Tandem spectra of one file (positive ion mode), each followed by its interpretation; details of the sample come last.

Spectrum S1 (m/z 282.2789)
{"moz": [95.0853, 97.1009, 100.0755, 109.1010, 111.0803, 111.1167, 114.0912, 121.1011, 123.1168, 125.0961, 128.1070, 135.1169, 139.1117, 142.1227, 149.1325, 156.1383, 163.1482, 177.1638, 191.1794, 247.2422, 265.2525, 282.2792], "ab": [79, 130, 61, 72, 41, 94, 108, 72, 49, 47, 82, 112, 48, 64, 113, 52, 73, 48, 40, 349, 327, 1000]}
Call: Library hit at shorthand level: FA 18:1 amide | C18H35NO | [M+H]+. Elutes at 28.2 min.
Fragment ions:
  95.0853 C7H11+
  97.1009 C7H13+
  100.0755 C5H10NO+
  109.1010 C8H13+
  111.0803 C7H11O+
  111.1167 C8H15+
  114.0912 C6H12NO+
  121.1011 C9H13+
  123.1168 C9H15+
  125.0961 C8H13O+
  128.1070 C7H14NO+
  135.1169 C10H15+
  139.1117 C9H15O+
  142.1227 C8H16NO+
  149.1325 C11H17+
  156.1383 C9H18NO+
  247.2422 C18H31+
  265.2525 C18H33O+
  282.2792 precursor

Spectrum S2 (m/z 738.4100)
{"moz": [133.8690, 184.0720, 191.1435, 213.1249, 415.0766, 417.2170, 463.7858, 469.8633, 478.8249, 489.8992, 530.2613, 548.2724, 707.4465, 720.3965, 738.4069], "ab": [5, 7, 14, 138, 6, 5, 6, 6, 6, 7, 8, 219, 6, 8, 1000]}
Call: C37H53FN9O6+ fits the precursor and fragments; [M+H]+ of C37H52FN9O6. Structure not assigned. Elutes at 28.9 min.

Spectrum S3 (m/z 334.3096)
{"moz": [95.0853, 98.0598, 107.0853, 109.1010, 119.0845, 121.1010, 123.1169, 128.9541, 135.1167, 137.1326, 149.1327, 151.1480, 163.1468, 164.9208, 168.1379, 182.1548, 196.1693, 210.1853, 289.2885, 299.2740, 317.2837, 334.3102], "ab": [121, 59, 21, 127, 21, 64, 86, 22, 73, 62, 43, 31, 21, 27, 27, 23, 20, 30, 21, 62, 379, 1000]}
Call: Ion formula C22H40NO+; adduct and structure open. Estimated probability 1.00. Elutes at 28.2 min.
Fragment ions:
  95.0853 C7H11+
  98.0598 C5H8NO+
  107.0853 C8H11+
  109.1010 C8H13+
  119.0845 C9H11+
  121.1010 C9H13+
  123.1169 C9H15+
  135.1167 C10H15+
  137.1326 C10H17+
  149.1327 C11H17+
  151.1480 C11H19+
  168.1379 C10H18NO+
  196.1693 C12H22NO+
  210.1853 C13H24NO+
  289.2885 C21H37+
  299.2740 C22H35+
  317.2837 C22H37O+
  334.3102 precursor

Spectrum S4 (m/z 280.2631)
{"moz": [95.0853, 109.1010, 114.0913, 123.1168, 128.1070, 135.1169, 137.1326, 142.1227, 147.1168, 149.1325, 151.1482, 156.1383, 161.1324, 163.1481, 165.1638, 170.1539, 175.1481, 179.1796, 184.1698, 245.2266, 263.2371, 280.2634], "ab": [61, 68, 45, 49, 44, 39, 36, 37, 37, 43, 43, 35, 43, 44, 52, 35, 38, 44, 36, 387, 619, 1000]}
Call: Ion formula C18H34NO+; adduct and structure open. Likely class: Fatty Acyls. Estimated probability 1.00. Elutes at 29.0 min.
Fragment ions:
  95.0853 C7H11+
  109.1010 C8H13+
  114.0913 C6H12NO+
  123.1168 C9H15+
  128.1070 C7H14NO+
  135.1169 C10H15+
  137.1326 C10H17+
  142.1227 C8H16NO+
  147.1168 C11H15+
  149.1325 C11H17+
  151.1482 C11H19+
  156.1383 C9H18NO+
  163.1481 C12H19+
  165.1638 C12H21+
  170.1539 C10H20NO+
  179.1796 C13H23+
  184.1698 C11H22NO+
  245.2266 C18H29+
  263.2371 C18H31O+
  280.2634 precursor

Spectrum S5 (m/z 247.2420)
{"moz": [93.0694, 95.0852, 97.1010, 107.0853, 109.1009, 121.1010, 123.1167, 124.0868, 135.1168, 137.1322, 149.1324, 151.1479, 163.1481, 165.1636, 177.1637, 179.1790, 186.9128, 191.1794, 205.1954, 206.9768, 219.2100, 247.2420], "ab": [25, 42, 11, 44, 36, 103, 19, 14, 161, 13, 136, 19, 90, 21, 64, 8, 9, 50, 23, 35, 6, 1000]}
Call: Ion formula C18H31+; adduct and structure open. Estimated probability 1.00. Elutes at 28.9 min.
Fragment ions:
  93.0694 C7H9+
  95.0852 C7H11+
  97.1010 C7H13+
  107.0853 C8H11+
  109.1009 C8H13+
  121.1010 C9H13+
  123.1167 C9H15+
  135.1168 C10H15+
  137.1322 C10H17+
  149.1324 C11H17+
  151.1479 C11H19+
  163.1481 C12H19+
  165.1636 C12H21+
  177.1637 C13H21+
  179.1790 C13H23+
  191.1794 C14H23+
  205.1954 C15H25+
  247.2420 precursor

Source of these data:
Organism or sample type: Homo sapiens
Acquired on: LTQ Orbitrap Velos
Sample metadata: method: lipidomics, positive mode; time: 24 hours; treatment: mock infection; material: Calu-3 2B4 cells
Project: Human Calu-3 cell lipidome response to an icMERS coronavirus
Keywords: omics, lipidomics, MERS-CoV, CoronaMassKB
